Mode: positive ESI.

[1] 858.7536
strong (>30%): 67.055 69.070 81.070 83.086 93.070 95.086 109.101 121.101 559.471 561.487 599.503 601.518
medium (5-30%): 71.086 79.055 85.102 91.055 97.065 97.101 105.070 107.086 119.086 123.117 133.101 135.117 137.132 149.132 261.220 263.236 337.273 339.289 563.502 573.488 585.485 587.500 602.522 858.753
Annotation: [M+NH4]+ of TG 51:4, C54H96O6 (rule-based lipid annotation). Observed at 1092 s.
Assigned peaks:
67.055 C5H7+
69.070 C5H9+
71.086 C5H11+
79.055 C6H7+
81.070 C6H9+
83.086 C6H11+
85.102 C6H13+
91.055 C7H7+
93.070 C7H9+
95.086 C7H11+
97.065 C6H9O+
97.101 C7H13+
105.070 C8H9+
107.086 C8H11+
109.101 C8H13+
119.086 C9H11+
121.101 C9H13+
123.117 C9H15+
133.101 C10H13+
135.117 C10H15+
137.132 C10H17+
149.132 C11H17+
337.273 C21H37O3+
573.488 C37H65O4+
858.753 C54H100NO6+ (precursor)

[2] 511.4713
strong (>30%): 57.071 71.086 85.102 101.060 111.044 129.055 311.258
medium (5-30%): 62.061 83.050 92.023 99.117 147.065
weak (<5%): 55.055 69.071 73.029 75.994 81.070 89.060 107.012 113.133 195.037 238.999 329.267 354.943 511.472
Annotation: Ion formula C32H63O4+; adduct and structure open. Class: Fatty Acyls. Observed at 1093 s.
Assigned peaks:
55.055 C4H7+
57.071 C4H9+
71.086 C5H11+
73.029 C3H5O2+
83.050 C5H7O+
85.102 C6H13+
99.117 C7H15+
101.060 C5H9O2+
111.044 C6H7O2+
113.133 C8H17+
129.055 C6H9O3+
147.065 C6H11O4+
311.258 C19H35O3+
511.472 C32H63O4+ (precursor)

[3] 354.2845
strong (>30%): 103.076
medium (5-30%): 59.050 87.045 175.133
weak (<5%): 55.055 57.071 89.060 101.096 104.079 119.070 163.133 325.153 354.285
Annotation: Likely formula C17H36O6 ([M+NH4]+, ion C17H40NO6+). Class: Organooxygen compounds. Observed at 1094 s.
Assigned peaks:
59.050 C3H7O+
87.045 C4H7O2+
103.076 C5H11O2+
175.133 C9H19O3+
354.285 C17H40NO6+ (precursor)
Chance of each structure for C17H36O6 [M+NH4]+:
CCCCOCCOCCOCOCCOCCOCCCC (0.42)
something else (0.58)

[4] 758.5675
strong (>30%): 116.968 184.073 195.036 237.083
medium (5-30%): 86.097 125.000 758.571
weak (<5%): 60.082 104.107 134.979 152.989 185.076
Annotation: PC 34:2, C42H80NO8P, [M+H]+; phosphatidylcholine by its class-specific fragments. Observed at 1094 s.
Assigned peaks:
60.082 C3H10N+
86.097 C5H12N+
125.000 C2H6O4P+
184.073 C5H15NO4P+
758.571 C42H81NO8P+ (precursor)

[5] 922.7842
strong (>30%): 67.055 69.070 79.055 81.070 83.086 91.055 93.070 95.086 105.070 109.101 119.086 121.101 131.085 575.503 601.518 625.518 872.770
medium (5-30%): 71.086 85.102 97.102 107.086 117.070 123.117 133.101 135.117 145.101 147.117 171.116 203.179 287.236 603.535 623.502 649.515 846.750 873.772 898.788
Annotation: Ion formula C59H104NO6+; adduct and structure open. Class: Glycerolipids. Observed at 1096 s.
Assigned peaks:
67.055 C5H7+
69.070 C5H9+
71.086 C5H11+
79.055 C6H7+
81.070 C6H9+
83.086 C6H11+
85.102 C6H13+
91.055 C7H7+
93.070 C7H9+
95.086 C7H11+
97.102 C7H13+
105.070 C8H9+
107.086 C8H11+
109.101 C8H13+
117.070 C9H9+
119.086 C9H11+
121.101 C9H13+
123.117 C9H15+
131.085 C10H11+
133.101 C10H13+
135.117 C10H15+
145.101 C11H13+
147.117 C11H15+
203.179 C15H23+
575.503 C37H67O4+
601.518 C39H69O4+
603.535 C39H71O4+
625.518 C41H69O4+
846.750 C57H98O4+•
872.770 C55H102NO6+

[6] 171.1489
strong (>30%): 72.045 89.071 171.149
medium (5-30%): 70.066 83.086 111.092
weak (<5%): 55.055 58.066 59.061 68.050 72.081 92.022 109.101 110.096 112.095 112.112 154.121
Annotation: Likely formula C9H18N2O ([M+H]+, ion C9H19N2O+). Observed at 1096 s.
Assigned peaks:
55.055 C4H7+
68.050 C4H6N+
70.066 C4H8N+
72.045 C3H6NO+
72.081 C4H10N+
83.086 C6H11+
89.071 C3H9N2O+
111.092 C6H11N2+
171.149 C9H19N2O+ (precursor)
Chance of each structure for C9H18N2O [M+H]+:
3-Cyclohexyl-1,1-dimethylurea, CN(C)C(=O)NC1CCCCC1 (0.28)
something else (0.72)

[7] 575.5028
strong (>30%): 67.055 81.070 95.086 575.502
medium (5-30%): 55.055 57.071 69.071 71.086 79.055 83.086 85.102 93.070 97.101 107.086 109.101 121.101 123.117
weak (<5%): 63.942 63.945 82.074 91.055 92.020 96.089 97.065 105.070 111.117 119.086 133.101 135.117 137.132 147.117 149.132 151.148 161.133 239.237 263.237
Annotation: Ion formula C37H67O4+; adduct and structure open. Class: Glycerolipids. Observed at 1096 s.
Assigned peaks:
55.055 C4H7+
57.071 C4H9+
67.055 C5H7+
69.071 C5H9+
71.086 C5H11+
79.055 C6H7+
81.070 C6H9+
83.086 C6H11+
85.102 C6H13+
91.055 C7H7+
93.070 C7H9+
95.086 C7H11+
97.101 C7H13+
105.070 C8H9+
107.086 C8H11+
109.101 C8H13+
119.086 C9H11+
121.101 C9H13+
123.117 C9H15+
133.101 C10H13+
135.117 C10H15+
137.132 C10H17+
147.117 C11H15+
149.132 C11H17+
239.237 C16H31O+
263.237 C18H31O+
575.502 C37H67O4+ (precursor)

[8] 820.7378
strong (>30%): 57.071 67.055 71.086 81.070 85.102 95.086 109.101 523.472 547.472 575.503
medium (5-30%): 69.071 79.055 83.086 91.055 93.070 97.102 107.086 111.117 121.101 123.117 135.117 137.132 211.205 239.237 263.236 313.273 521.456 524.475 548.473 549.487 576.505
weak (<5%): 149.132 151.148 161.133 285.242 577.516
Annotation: [M+NH4]+ of TG 48:2, C51H94O6 (rule-based lipid annotation). Observed at 1097 s.
Assigned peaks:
57.071 C4H9+
67.055 C5H7+
69.071 C5H9+
71.086 C5H11+
79.055 C6H7+
81.070 C6H9+
83.086 C6H11+
85.102 C6H13+
91.055 C7H7+
93.070 C7H9+
95.086 C7H11+
97.102 C7H13+
107.086 C8H11+
109.101 C8H13+
111.117 C8H15+
121.101 C9H13+
123.117 C9H15+
135.117 C10H15+
137.132 C10H17+
149.132 C11H17+
151.148 C11H19+
161.133 C12H17+
239.237 C16H31O+
313.273 C19H37O3+
521.456 C33H61O4+
523.472 C33H63O4+
547.472 C35H63O4+
549.487 C35H65O4+
575.503 C37H67O4+

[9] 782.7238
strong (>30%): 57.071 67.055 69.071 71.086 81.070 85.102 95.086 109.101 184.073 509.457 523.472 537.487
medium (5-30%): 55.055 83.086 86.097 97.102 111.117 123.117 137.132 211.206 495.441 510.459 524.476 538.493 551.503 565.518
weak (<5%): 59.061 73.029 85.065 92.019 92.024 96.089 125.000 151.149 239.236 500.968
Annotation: [M+NH4]+ of TG 45:0, C48H92O6 (rule-based lipid annotation). Observed at 1098 s.
Assigned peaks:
55.055 C4H7+
57.071 C4H9+
67.055 C5H7+
69.071 C5H9+
71.086 C5H11+
81.070 C6H9+
83.086 C6H11+
85.102 C6H13+
95.086 C7H11+
97.102 C7H13+
109.101 C8H13+
111.117 C8H15+
123.117 C9H15+
137.132 C10H17+
211.206 C14H27O+
495.441 C31H59O4+
509.457 C32H61O4+
523.472 C33H63O4+
551.503 C35H67O4+

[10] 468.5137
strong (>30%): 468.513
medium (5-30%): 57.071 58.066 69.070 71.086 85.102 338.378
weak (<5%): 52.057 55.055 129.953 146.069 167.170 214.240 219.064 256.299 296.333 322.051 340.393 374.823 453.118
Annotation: Ion formula C31H66NO+; adduct and structure open. Observed at 1098 s.
Assigned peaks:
55.055 C4H7+
57.071 C4H9+
58.066 C3H8N+
69.070 C5H9+
71.086 C5H11+
85.102 C6H13+
296.333 C20H42N+
338.378 C23H48N+
468.513 C31H66NO+ (precursor)

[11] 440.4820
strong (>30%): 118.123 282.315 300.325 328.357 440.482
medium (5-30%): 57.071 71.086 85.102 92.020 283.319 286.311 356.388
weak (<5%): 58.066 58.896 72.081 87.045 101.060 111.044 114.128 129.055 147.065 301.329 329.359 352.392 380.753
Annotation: Ion formula C29H62NO+; adduct and structure open. Observed at 1099 s.
Assigned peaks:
57.071 C4H9+
71.086 C5H11+
85.102 C6H13+
118.123 C6H16NO+
282.315 C19H40N+
286.311 C18H40NO+
440.482 C29H62NO+ (precursor)

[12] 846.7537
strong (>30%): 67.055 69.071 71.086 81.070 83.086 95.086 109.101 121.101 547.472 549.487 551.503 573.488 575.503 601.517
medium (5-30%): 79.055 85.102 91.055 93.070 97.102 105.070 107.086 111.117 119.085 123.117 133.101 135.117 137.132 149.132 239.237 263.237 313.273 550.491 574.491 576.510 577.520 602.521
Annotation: triacylglycerol; TG 50:3; C53H96O6; [M+NH4]+. Observed at 1100 s.
Assigned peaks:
67.055 C5H7+
69.071 C5H9+
71.086 C5H11+
79.055 C6H7+
81.070 C6H9+
83.086 C6H11+
85.102 C6H13+
91.055 C7H7+
93.070 C7H9+
95.086 C7H11+
97.102 C7H13+
105.070 C8H9+
107.086 C8H11+
109.101 C8H13+
111.117 C8H15+
119.085 C9H11+
121.101 C9H13+
123.117 C9H15+
133.101 C10H13+
135.117 C10H15+
137.132 C10H17+
149.132 C11H17+
239.237 C16H31O+
263.237 C18H31O+
547.472 C35H63O4+
551.503 C35H67O4+
573.488 C37H65O4+
575.503 C37H67O4+
577.520 C37H69O4+

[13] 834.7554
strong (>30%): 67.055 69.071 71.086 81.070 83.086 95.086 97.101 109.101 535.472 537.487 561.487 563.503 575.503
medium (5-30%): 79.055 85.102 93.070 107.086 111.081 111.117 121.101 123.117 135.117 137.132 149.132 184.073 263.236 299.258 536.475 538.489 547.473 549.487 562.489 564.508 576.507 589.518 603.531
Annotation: triacylglycerol; TG 49:2; C52H96O6; [M+NH4]+. Observed at 1101 s.
Assigned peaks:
67.055 C5H7+
69.071 C5H9+
71.086 C5H11+
79.055 C6H7+
81.070 C6H9+
83.086 C6H11+
85.102 C6H13+
93.070 C7H9+
95.086 C7H11+
97.101 C7H13+
107.086 C8H11+
109.101 C8H13+
111.081 C7H11O+
111.117 C8H15+
121.101 C9H13+
123.117 C9H15+
135.117 C10H15+
137.132 C10H17+
149.132 C11H17+
299.258 C18H35O3+
535.472 C34H63O4+
547.473 C35H63O4+

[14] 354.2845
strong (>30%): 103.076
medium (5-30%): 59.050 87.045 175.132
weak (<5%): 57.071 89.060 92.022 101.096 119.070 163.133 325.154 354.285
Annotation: Likely formula C17H36O6 ([M+NH4]+, ion C17H40NO6+). Class: Organooxygen compounds. Observed at 1104 s.
Assigned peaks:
59.050 C3H7O+
87.045 C4H7O2+
103.076 C5H11O2+
175.132 C9H19O3+
354.285 C17H40NO6+ (precursor)
Chance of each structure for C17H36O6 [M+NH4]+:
CCCCOCCOCCOCOCCOCCOCCCC (0.42)
something else (0.58)

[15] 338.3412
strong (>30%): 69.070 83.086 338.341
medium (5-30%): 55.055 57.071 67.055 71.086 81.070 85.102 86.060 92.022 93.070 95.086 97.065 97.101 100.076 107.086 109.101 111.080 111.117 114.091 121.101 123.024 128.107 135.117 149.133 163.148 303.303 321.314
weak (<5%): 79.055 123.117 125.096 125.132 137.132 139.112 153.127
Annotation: C22H43NO, seen as [M+H]+: FA 22:1 amide. Belongs to fatty acid amide. Observed at 1104 s.
Assigned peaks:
55.055 C4H7+
57.071 C4H9+
67.055 C5H7+
69.070 C5H9+
71.086 C5H11+
79.055 C6H7+
81.070 C6H9+
83.086 C6H11+
85.102 C6H13+
86.060 C4H8NO+
93.070 C7H9+
95.086 C7H11+
97.065 C6H9O+
97.101 C7H13+
100.076 C5H10NO+
107.086 C8H11+
109.101 C8H13+
111.080 C7H11O+
111.117 C8H15+
114.091 C6H12NO+
121.101 C9H13+
123.117 C9H15+
125.096 C8H13O+
125.132 C9H17+
128.107 C7H14NO+
135.117 C10H15+
137.132 C10H17+
139.112 C9H15O+
149.133 C11H17+
163.148 C12H19+
338.341 C22H44NO+ (precursor)

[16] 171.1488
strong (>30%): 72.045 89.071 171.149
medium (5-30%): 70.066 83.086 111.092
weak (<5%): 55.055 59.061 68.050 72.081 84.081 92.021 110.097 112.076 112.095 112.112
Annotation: Likely formula C9H18N2O ([M+H]+, ion C9H19N2O+). Observed at 1105 s.
Assigned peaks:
55.055 C4H7+
70.066 C4H8N+
72.045 C3H6NO+
83.086 C6H11+
89.071 C3H9N2O+
111.092 C6H11N2+
171.149 C9H19N2O+ (precursor)
Chance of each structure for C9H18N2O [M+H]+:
3-Cyclohexyl-1,1-dimethylurea, CN(C)C(=O)NC1CCCCC1 (0.28)
something else (0.72)

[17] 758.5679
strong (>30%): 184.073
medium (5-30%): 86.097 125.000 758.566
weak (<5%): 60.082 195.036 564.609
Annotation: Fragments are those of a phosphatidylcholine. Mass fits PC 34:2, C42H80NO8P, as [M+H]+. Observed at 1107 s.
Assigned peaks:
86.097 C5H12N+
125.000 C2H6O4P+
184.073 C5H15NO4P+
758.566 C42H81NO8P+ (precursor)

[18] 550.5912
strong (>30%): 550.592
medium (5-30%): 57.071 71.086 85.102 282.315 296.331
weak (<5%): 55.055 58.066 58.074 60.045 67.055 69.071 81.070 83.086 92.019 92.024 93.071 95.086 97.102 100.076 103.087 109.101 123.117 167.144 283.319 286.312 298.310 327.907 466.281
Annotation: Ion formula C37H76NO+; adduct and structure open. Observed at 1110 s.
Assigned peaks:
55.055 C4H7+
57.071 C4H9+
58.066 C3H8N+
60.045 C2H6NO+
67.055 C5H7+
69.071 C5H9+
71.086 C5H11+
81.070 C6H9+
83.086 C6H11+
85.102 C6H13+
95.086 C7H11+
97.102 C7H13+
100.076 C5H10NO+
109.101 C8H13+
282.315 C19H40N+
286.312 C18H40NO+
296.331 C20H42N+
550.592 C37H76NO+ (precursor)

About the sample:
Source: Homo sapiens
Instrument: Q-Exactive MS
Study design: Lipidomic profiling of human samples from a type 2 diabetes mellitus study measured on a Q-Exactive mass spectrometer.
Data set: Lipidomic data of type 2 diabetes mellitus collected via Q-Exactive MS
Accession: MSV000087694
